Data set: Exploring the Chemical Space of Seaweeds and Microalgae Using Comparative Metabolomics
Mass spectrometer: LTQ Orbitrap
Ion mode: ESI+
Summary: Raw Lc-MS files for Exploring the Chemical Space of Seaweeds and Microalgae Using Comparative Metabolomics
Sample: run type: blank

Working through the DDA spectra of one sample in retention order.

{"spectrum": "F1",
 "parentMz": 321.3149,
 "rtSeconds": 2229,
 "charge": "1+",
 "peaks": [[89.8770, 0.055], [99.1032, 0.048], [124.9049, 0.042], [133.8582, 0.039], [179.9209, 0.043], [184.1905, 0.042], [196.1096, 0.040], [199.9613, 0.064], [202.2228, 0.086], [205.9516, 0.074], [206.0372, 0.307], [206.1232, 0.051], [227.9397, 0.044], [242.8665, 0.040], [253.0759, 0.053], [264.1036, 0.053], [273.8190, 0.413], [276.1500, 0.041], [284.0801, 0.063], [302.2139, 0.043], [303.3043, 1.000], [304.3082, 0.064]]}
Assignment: Ion formula C22H41O+; adduct and structure open. This ion alone may not settle the call. Confidence 0.93.
Peaks:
- 303.3043 C22H39+ (loss of H2O)

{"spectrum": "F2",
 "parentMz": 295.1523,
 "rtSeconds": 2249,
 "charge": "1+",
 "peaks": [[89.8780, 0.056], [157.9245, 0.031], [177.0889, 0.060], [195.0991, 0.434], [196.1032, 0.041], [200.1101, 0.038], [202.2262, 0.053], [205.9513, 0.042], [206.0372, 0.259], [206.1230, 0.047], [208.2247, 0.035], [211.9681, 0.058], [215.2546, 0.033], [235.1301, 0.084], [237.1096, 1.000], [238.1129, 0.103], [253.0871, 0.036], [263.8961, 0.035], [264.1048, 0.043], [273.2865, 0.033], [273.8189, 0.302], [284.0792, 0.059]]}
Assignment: Not annotated.

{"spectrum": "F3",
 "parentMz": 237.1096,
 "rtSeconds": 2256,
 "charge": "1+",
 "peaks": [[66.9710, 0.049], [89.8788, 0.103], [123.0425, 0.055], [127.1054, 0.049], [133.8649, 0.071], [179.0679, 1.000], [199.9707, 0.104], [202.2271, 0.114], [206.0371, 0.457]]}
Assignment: Unknown.

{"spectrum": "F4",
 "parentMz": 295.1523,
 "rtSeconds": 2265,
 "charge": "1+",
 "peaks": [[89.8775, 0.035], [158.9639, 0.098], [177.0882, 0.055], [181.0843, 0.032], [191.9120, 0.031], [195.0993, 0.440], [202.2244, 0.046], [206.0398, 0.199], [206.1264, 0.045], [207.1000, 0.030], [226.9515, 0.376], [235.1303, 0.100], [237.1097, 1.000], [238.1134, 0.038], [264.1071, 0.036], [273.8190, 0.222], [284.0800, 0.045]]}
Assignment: Not annotated.

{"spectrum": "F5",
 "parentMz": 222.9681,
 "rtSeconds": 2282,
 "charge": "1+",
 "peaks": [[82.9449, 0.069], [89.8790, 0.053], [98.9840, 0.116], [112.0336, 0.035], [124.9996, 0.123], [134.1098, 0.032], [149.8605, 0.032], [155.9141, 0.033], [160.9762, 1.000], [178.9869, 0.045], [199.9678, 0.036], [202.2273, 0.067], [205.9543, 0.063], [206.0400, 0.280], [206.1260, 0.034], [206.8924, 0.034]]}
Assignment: Ion formula C4H10Cl2O4P+; adduct and structure open. May be an in-source fragment. Confidence 0.95.

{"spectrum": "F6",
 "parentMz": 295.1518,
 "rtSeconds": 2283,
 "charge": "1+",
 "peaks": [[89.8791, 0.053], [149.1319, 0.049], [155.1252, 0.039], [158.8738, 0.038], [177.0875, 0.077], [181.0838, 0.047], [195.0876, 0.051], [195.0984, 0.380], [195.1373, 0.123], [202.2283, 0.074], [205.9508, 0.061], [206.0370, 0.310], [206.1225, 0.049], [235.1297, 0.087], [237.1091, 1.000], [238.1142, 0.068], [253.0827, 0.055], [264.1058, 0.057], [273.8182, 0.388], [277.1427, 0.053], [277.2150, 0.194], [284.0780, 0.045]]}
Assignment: Not annotated.

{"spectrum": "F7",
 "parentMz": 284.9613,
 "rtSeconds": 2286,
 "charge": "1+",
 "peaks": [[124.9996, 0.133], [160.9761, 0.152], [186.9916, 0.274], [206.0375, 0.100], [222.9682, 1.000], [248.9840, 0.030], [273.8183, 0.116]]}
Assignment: [M+H]+ of Tris(2-chloroethyl) phosphate (C6H12Cl3O4P); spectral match. O=P(OCCCl)(OCCCl)OCCCl A positional isomer or stereoisomer could give the same spectrum. (Organic phosphoric acids and derivatives).
Peaks:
- 248.9840 C6H12Cl2O4P+ (loss of HCl)

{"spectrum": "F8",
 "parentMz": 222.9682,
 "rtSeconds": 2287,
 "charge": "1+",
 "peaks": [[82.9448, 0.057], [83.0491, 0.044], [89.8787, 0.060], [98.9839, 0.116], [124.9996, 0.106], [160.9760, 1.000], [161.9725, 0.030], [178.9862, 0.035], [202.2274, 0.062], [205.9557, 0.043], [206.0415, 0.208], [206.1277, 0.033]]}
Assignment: Ion formula C4H10Cl2O4P+; adduct and structure open. May be an in-source fragment. Confidence 0.95.
